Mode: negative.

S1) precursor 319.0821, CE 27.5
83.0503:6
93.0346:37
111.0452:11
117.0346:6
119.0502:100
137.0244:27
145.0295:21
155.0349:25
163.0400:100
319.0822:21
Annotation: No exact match. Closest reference: Dattelic acid, O=C(C=Cc1ccc(O)c(O)c1)OC1CC(C(=O)O)=CC(O)C1O ([M-H]- 335.0772), shifted by -15.9949 (-O). That gives C16H16O7 ([M-H]-). Probably one oxygen fewer (a deoxy form); the site is not known.
Fragment ions: 83.0503 C5H7O- | 93.0346 C6H5O- | 111.0452 C6H7O2- | 117.0346 C8H5O- | 119.0502 C8H7O- | 137.0244 C7H5O3- (C9H10O4 lost) | 145.0295 C9H5O2- (C7H10O5 lost) | 155.0349 C7H7O4- (C9H8O3 lost) | 163.0400 C9H7O3- (C7H8O4 lost) | 319.0822 C16H15O7- precursor

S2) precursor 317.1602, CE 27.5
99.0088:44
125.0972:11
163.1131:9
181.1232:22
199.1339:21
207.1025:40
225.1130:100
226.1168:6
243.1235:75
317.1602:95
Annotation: Composition C15H25O7-; not identified further. (p = 1.00).
Fragment ions: 99.0088 C4H3O3- | 125.0972 C8H13O- (C7H12O6 lost) | 163.1131 C11H15O- (C4H10O6 lost) | 181.1232 C11H17O2- (C4H8O5 lost) | 199.1339 C11H19O3- (C4H6O4 lost) | 207.1025 C12H15O3- (C3H10O4 lost) | 225.1130 C12H17O4- (C3H8O3 lost) | 243.1235 C12H19O5- (C3H6O2 lost) | 317.1602 C15H25O7- precursor

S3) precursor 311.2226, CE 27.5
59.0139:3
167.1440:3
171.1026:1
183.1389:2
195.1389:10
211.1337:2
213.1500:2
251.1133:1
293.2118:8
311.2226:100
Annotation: Composition C18H31O4-; not identified further. (p = 1.00).
Fragment ions: 59.0139 C2H3O2- | 167.1440 C11H19O- (C7H12O3 lost) | 171.1026 C9H15O3- (C9H16O lost) | 183.1389 C11H19O2- (C7H12O2 lost) | 195.1389 C12H19O2- (C6H12O2 lost) | 211.1337 C12H19O3- (C6H12O lost) | 213.1500 C12H21O3- (C6H10O lost) | 293.2118 C18H29O3- (H2O lost) | 311.2226 C18H31O4- precursor

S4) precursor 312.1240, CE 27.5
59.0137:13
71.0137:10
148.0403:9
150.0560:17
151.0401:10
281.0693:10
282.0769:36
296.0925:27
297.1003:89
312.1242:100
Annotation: Ion C18H18NO4-, likely [M-H]- of C18H19NO4; structure open. (p = 0.99).
Fragment ions: 59.0137 C2H3O2- | 71.0137 C3H3O2- | 148.0403 C8H6NO2- (C10H12O2 lost) | 150.0560 C8H8NO2- (C10H10O2 lost) | 151.0401 C8H7O3- (C10H11NO lost) | 282.0769 C16H12NO4- (C2H6 lost) | 296.0925 C17H14NO4- (CH4 lost) | 297.1003 C17H15NO4-• | 312.1242 C18H18NO4- precursor

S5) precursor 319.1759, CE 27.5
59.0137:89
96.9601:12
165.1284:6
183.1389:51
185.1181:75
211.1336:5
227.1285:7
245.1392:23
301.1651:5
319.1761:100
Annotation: Composition C15H27O7-; not identified further. (p = 1.00).
Fragment ions: 59.0137 C2H3O2- | 165.1284 C11H17O- (C4H10O6 lost) | 183.1389 C11H19O2- (C4H8O5 lost) | 185.1181 C10H17O3- (C5H10O4 lost) | 211.1336 C12H19O3- (C3H8O4 lost) | 227.1285 C12H19O4- (C3H8O3 lost) | 245.1392 C12H21O5- (C3H6O2 lost) | 301.1651 C15H25O6- (H2O lost) | 319.1761 C15H27O7- precursor

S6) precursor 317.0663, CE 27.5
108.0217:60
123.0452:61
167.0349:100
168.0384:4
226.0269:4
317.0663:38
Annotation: Ion C16H13O7-, likely [M-H]- of C16H14O7; structure open. (p = 0.99).
Fragment ions: 108.0217 C6H4O2-• | 123.0452 C7H7O2- (C9H6O5 lost) | 167.0349 C8H7O4- (C8H6O3 lost) | 317.0663 C16H13O7- precursor

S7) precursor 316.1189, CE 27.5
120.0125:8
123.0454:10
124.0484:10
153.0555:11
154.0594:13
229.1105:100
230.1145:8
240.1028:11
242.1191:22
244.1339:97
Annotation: Ion C17H18NO5-, likely [M-H]- of C17H19NO5; structure open. (p = 0.72).
Fragment ions: 123.0454 C7H7O2- (C10H11NO3 lost) | 153.0555 C8H9O3- (C9H9NO2 lost) | 229.1105 C14H15NO2-• | 240.1028 C15H14NO2- (C2H4O3 lost) | 242.1191 C15H16NO2- (C2H2O3 lost) | 244.1339 C15H18NO2- (C2O3 lost)

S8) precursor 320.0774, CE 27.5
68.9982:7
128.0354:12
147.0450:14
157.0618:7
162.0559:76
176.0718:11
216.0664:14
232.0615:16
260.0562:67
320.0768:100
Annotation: Composition C15H14NO7-; not identified further. (p = 0.99).
Fragment ions: 68.9982 C3HO2- | 128.0354 C5H6NO3- (C10H8O4 lost) | 147.0450 C9H7O2- (C6H7NO5 lost) | 162.0559 C9H8NO2- (C6H6O5 lost) | 176.0718 C10H10NO2- (C5H4O5 lost) | 216.0664 C12H10NO3- (C3H4O4 lost) | 232.0615 C12H10NO4- (C3H4O3 lost) | 260.0562 C13H10NO5- (C2H4O2 lost) | 320.0768 C15H14NO7- precursor

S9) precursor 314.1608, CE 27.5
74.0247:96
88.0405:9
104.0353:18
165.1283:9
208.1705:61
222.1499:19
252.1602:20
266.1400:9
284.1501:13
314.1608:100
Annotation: Ion C15H24NO6-, likely [M-H]- of C15H25NO6; structure open. (p = 1.00).
Fragment ions: 74.0247 C2H4NO2- | 88.0405 C3H6NO2- | 104.0353 C3H6NO3- | 165.1283 C11H17O- (C4H7NO5 lost) | 208.1705 C13H22NO- (C2H2O5 lost) | 222.1499 C13H20NO2- (C2H4O4 lost) | 252.1602 C14H22NO3- (CH2O3 lost) | 266.1400 C14H20NO4- (CH4O2 lost) | 284.1501 C14H22NO5- (CH2O lost) | 314.1608 C15H24NO6- precursor

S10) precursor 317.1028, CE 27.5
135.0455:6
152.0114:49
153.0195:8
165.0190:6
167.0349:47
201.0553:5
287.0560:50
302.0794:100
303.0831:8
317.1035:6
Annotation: Ion C17H17O6-, likely [M-H]- of C17H18O6; structure open. (p = 0.99).
Fragment ions: 135.0455 C8H7O2- (C9H10O4 lost) | 152.0114 C7H4O4-• | 153.0195 C7H5O4- (C10H12O2 lost) | 165.0190 C8H5O4- (C9H12O2 lost) | 167.0349 C8H7O4- (C9H10O2 lost) | 201.0553 C12H9O3- (C5H8O3 lost) | 287.0560 C15H11O6- (C2H6 lost) | 302.0794 C16H14O6-• | 317.1035 C17H17O6- precursor

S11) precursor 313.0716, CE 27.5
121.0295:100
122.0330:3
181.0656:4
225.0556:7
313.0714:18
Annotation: Composition C17H13O6-; not identified further. (p = 0.99).
Fragment ions: 121.0295 C7H5O2- (C10H8O4 lost) | 181.0656 C13H9O- (C4H4O5 lost) | 225.0556 C14H9O3- (C3H4O3 lost) | 313.0714 C17H13O6- precursor

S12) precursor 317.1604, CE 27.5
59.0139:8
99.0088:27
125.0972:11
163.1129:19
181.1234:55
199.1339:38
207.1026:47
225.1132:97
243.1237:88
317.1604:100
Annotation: Composition C15H25O7-; not identified further. (p = 1.00).
Fragment ions: 59.0139 C2H3O2- | 99.0088 C4H3O3- | 125.0972 C8H13O- (C7H12O6 lost) | 163.1129 C11H15O- (C4H10O6 lost) | 181.1234 C11H17O2- (C4H8O5 lost) | 199.1339 C11H19O3- (C4H6O4 lost) | 207.1026 C12H15O3- (C3H10O4 lost) | 225.1132 C12H17O4- (C3H8O3 lost) | 243.1237 C12H19O5- (C3H6O2 lost) | 317.1604 C15H25O7- precursor

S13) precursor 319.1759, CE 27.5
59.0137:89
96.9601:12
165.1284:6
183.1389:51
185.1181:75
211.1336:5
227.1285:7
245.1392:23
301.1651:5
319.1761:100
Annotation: Composition C15H27O7-; not identified further. (p = 1.00).
Fragment ions: 59.0137 C2H3O2- | 165.1284 C11H17O- (C4H10O6 lost) | 183.1389 C11H19O2- (C4H8O5 lost) | 185.1181 C10H17O3- (C5H10O4 lost) | 211.1336 C12H19O3- (C3H8O4 lost) | 227.1285 C12H19O4- (C3H8O3 lost) | 245.1392 C12H21O5- (C3H6O2 lost) | 301.1651 C15H25O6- (H2O lost) | 319.1761 C15H27O7- precursor

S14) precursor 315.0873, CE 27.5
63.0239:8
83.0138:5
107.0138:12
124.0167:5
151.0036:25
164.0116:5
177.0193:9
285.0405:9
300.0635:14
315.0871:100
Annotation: Ion C17H15O6-, likely [M-H]- of C17H16O6; structure open. (p = 1.00).
Fragment ions: 63.0239 C5H3- | 83.0138 C4H3O2- | 124.0167 C6H4O3-• | 177.0193 C9H5O4- (C8H10O2 lost) | 285.0405 C15H9O6- (C2H6 lost) | 300.0635 C16H12O6-• | 315.0871 C17H15O6- precursor

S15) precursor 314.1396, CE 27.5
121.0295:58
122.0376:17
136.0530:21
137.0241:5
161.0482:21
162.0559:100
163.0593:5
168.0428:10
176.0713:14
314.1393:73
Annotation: Ion C18H20NO4-, likely [M-H]- of C18H21NO4; structure open. Class: Isoquinolines and derivatives. (p = 0.99).
Structure candidates for C18H21NO4 [M-H]-, most likely first: nororientaline, COc1cc(CC2NCCc3cc(OC)c(O)cc32)ccc1O, p=0.16 | COc1ccc(CC2CNCc3c2ccc(OC)c3O)cc1O, p=0.12 | Norreticuline, COc1ccc(CC2NCCc3cc(OC)c(O)cc32)cc1O, p=0.09 | none of these, p=0.63
Fragment ions: 121.0295 C7H5O2- (C11H15NO2 lost) | 122.0376 C7H6O2-• | 136.0530 C8H8O2-• | 137.0241 C7H5O3- (C11H15NO lost) | 161.0482 C9H7NO2-• | 162.0559 C9H8NO2- (C9H12O2 lost) | 176.0713 C10H10NO2- (C8H10O2 lost) | 314.1393 C18H20NO4- precursor

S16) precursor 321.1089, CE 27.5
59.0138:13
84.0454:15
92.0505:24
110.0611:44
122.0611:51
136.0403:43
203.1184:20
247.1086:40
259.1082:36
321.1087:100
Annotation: Composition C15H17N2O6-; not identified further. (p = 0.96).
Fragment ions: 59.0138 C2H3O2- | 84.0454 C4H6NO- | 92.0505 C6H6N- | 110.0611 C6H8NO- | 122.0611 C7H8NO- (C8H9NO5 lost) | 136.0403 C7H6NO2- (C8H11NO4 lost) | 203.1184 C12H15N2O- (C3H2O5 lost) | 247.1086 C13H15N2O3- (C2H2O3 lost) | 259.1082 C14H15N2O3- (CH2O3 lost) | 321.1087 C15H17N2O6- precursor

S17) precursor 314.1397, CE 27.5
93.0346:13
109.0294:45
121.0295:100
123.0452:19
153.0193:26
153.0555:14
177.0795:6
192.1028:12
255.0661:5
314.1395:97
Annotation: Ion C18H20NO4-, likely [M-H]- of C18H21NO4; structure open. (p = 0.99).
Fragment ions: 93.0346 C6H5O- | 109.0294 C6H5O2- | 121.0295 C7H5O2- (C11H15NO2 lost) | 123.0452 C7H7O2- (C11H13NO2 lost) | 153.0193 C7H5O4- (C11H15N lost) | 153.0555 C8H9O3- (C10H11NO lost) | 192.1028 C11H14NO2- (C7H6O2 lost) | 255.0661 C15H11O4- (C3H9N lost) | 314.1395 C18H20NO4- precursor

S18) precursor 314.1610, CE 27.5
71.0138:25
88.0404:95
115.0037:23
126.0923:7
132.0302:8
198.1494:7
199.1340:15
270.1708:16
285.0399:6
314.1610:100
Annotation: Ion C15H24NO6-, likely [M-H]- of C15H25NO6; structure open. (p = 0.98).
Fragment ions: 71.0138 C3H3O2- | 88.0404 C3H6NO2- | 115.0037 C4H3O4- (C11H21NO2 lost) | 126.0923 C7H12NO- (C8H12O5 lost) | 132.0302 C4H6NO4- (C11H18O2 lost) | 198.1494 C11H20NO2- (C4H4O4 lost) | 199.1340 C11H19O3- (C4H5NO3 lost) | 270.1708 C14H24NO4- (CO2 lost) | 314.1610 C15H24NO6- precursor

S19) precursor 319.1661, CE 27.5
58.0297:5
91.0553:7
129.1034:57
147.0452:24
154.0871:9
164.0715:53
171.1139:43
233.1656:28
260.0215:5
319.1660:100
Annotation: Composition C17H23N2O4-; not identified further. (p = 1.00).
Fragment ions: 58.0297 C2H4NO- | 91.0553 C7H7- | 129.1034 C6H13N2O- (C11H10O3 lost) | 147.0452 C9H7O2- (C8H16N2O2 lost) | 154.0871 C8H12NO2- (C9H11NO2 lost) | 164.0715 C9H10NO2- (C8H13NO2 lost) | 171.1139 C8H15N2O2- (C9H8O2 lost) | 233.1656 C14H21N2O- (C3H2O3 lost) | 319.1660 C17H23N2O4- precursor

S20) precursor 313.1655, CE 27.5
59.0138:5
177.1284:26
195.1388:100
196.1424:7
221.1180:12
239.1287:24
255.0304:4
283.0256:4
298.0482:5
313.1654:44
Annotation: Composition C16H25O6-; not identified further. (p = 1.00).
Fragment ions: 59.0138 C2H3O2- | 177.1284 C12H17O- (C4H8O5 lost) | 195.1388 C12H19O2- (C4H6O4 lost) | 221.1180 C13H17O3- (C3H8O3 lost) | 239.1287 C13H19O4- (C3H6O2 lost) | 313.1654 C16H25O6- precursor

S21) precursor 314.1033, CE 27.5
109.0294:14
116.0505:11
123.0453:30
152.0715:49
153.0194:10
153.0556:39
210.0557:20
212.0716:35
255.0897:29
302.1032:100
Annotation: Composition C17H16NO5-; not identified further. (p = 0.97).
Fragment ions: 109.0294 C6H5O2- | 116.0505 C8H6N- (C9H10O5 lost) | 123.0453 C7H7O2- (C10H9NO3 lost) | 152.0715 C8H10NO2- (C9H6O3 lost) | 153.0194 C7H5O4- (C10H11NO lost) | 153.0556 C8H9O3- (C9H7NO2 lost) | 210.0557 C13H8NO2- (C4H8O3 lost) | 212.0716 C13H10NO2- (C4H6O3 lost) | 255.0897 C15H13NO3-•

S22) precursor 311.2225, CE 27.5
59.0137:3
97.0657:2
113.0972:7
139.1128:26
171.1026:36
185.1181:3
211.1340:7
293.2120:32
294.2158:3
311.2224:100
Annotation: Composition C18H31O4-; not identified further. (p = 1.00).
Fragment ions: 59.0137 C2H3O2- | 97.0657 C6H9O- | 113.0972 C7H13O- (C11H18O3 lost) | 139.1128 C9H15O- (C9H16O3 lost) | 171.1026 C9H15O3- (C9H16O lost) | 185.1181 C10H17O3- (C8H14O lost) | 211.1340 C12H19O3- (C6H12O lost) | 293.2120 C18H29O3- (H2O lost) | 311.2224 C18H31O4- precursor

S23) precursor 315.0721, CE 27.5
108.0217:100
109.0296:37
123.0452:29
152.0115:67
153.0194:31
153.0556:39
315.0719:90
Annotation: Ion C13H15O9-, likely [M-H]- of C13H16O9; structure open. (p = 0.97).
Structure candidates for C13H16O9 [M-H]-, most likely first: gentisic acid 5-O-beta-glucoside, O=C(O)c1cc(OC2OC(CO)C(O)C(O)C2O)ccc1O, p=0.15 | Protocatechuic acid 4-O-beta-glucoside, O=C(O)c1ccc(OC2OC(CO)C(O)C(O)C2O)c(O)c1, p=0.04 | 2,3-dihydroxybenzoic acid 3-O-glucoside, O=C(O)c1cccc(OC2OC(CO)C(O)C(O)C2O)c1O, p=0.03 | 2,5-dihydroxybenzoic acid 2-O-glucoside, O=C(O)c1cc(O)ccc1OC1OC(CO)C(O)C(O)C1O, p=0.03 | none of these, p=0.75
Fragment ions: 108.0217 C6H4O2-• | 109.0296 C6H5O2- | 123.0452 C7H7O2- (C6H8O7 lost) | 152.0115 C7H4O4-• | 153.0194 C7H5O4- (C6H10O5 lost) | 153.0556 C8H9O3- (C5H6O6 lost) | 315.0719 C13H15O9- precursor

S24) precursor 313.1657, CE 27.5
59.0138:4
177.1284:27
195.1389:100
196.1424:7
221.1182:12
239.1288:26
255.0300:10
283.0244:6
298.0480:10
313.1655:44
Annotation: Composition C16H25O6-; not identified further. (p = 1.00).
Fragment ions: 59.0138 C2H3O2- | 177.1284 C12H17O- (C4H8O5 lost) | 195.1389 C12H19O2- (C4H6O4 lost) | 221.1182 C13H17O3- (C3H8O3 lost) | 239.1288 C13H19O4- (C3H6O2 lost) | 313.1655 C16H25O6- precursor

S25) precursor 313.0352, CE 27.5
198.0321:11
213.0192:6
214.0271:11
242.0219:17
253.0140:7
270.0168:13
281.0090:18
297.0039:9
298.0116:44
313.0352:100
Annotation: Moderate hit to Wedelolactone, COc1cc(O)c2c(c1)oc(=O)c1c3cc(O)c(O)cc3oc21; C16H10O7 as [M-H]-. The formula is firmer than the structure.

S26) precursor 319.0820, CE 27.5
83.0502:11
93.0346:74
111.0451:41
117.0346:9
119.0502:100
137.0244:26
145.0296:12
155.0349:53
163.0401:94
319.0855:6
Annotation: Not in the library, but it fragments like Dattelic acid (O=C(C=Cc1ccc(O)c(O)c1)OC1CC(C(=O)O)=CC(O)C1O) offset by -15.9949 = -O. That gives C16H16O7 ([M-H]-). Likely change: one oxygen fewer (a deoxy form). Treat the relationship as a lead only.
Fragment ions: 83.0502 C5H7O- | 93.0346 C6H5O- | 111.0451 C6H7O2- | 117.0346 C8H5O- | 119.0502 C8H7O- | 137.0244 C7H5O3- (C9H10O4 lost) | 145.0296 C9H5O2- (C7H10O5 lost) | 155.0349 C7H7O4- (C9H8O3 lost) | 163.0401 C9H7O3- (C7H8O4 lost) | 319.0855 C16H15O7- precursor

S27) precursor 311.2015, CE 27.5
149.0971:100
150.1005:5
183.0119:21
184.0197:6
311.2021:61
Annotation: Ion C21H27O2-, likely [M-H]- of C21H28O2; structure open. Class: Benzene and substituted derivatives. (p = 1.00).
Structure candidates for C21H28O2 [M-H]-, most likely first: 4-tert-butyl-2-[(5-tert-butyl-2-hydroxyphenyl)methyl]phenol, CC(C)(C)c1ccc(O)c(Cc2cc(C(C)(C)C)ccc2O)c1, p=0.13 | Cc1ccc(C(C)C)c(O)c1Cc1c(C)ccc(C(C)C)c1O, p=0.09 | 2-tert-butyl-6-[(3-tert-butyl-2-hydroxyphenyl)methyl]phenol, CC(C)(C)c1cccc(Cc2cccc(C(C)(C)C)c2O)c1O, p=0.05 | 4-butan-2-yl-2-[(5-butan-2-yl-2-hydroxyphenyl)methyl]phenol, CCC(C)c1ccc(O)c(Cc2cc(C(C)CC)ccc2O)c1, p=0.04 | Cc1cc(Cc2cc(C)c(C(C)C)cc2O)c(O)cc1C(C)C, p=0.03 | none of these, p=0.66
Fragment ions: 149.0971 C10H13O- (C11H14O lost) | 311.2021 C21H27O2- precursor

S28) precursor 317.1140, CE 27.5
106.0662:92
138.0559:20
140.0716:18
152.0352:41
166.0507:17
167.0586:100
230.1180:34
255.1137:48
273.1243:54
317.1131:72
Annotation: Ion C16H17N2O5-, likely [M-H]- of C16H18N2O5; structure open. (p = 0.90).
Fragment ions: 106.0662 C7H8N- | 138.0559 C7H8NO2- (C9H9NO3 lost) | 140.0716 C7H10NO2- (C9H7NO3 lost) | 152.0352 C7H6NO3- (C9H11NO2 lost) | 166.0507 C8H8NO3- (C8H9NO2 lost) | 167.0586 C8H9NO3-• | 230.1180 C14H16NO2- (C2HNO3 lost) | 255.1137 C15H15N2O2- (CH2O3 lost) | 273.1243 C15H17N2O3- (CO2 lost) | 317.1131 C16H17N2O5- precursor

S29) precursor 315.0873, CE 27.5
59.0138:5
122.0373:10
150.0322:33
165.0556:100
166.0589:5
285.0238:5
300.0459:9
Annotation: Ion C17H15O6-, likely [M-H]- of C17H16O6; structure open. (p = 0.96).
Fragment ions: 59.0138 C2H3O2- | 122.0373 C7H6O2-• | 150.0322 C8H6O3-• | 165.0556 C9H9O3- (C8H6O3 lost)

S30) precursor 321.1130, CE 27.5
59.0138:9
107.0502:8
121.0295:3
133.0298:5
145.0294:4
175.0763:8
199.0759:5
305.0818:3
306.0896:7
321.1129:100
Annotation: Composition C20H17O4-; not identified further. (p = 1.00).
Fragment ions: 59.0138 C2H3O2- | 107.0502 C7H7O- | 121.0295 C7H5O2- | 133.0298 C8H5O2- (C12H12O2 lost) | 145.0294 C9H5O2- (C11H12O2 lost) | 175.0763 C11H11O2- (C9H6O2 lost) | 199.0759 C13H11O2- (C7H6O2 lost) | 305.0818 C19H13O4- (CH4 lost) | 306.0896 C19H14O4-• | 321.1129 C20H17O4- precursor

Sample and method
Study organism: Erythrina variegata
Instrument: Q Exactive
Dataset: Reference metabolome of Erythrina variegata, several tissues, redundant spectra removed
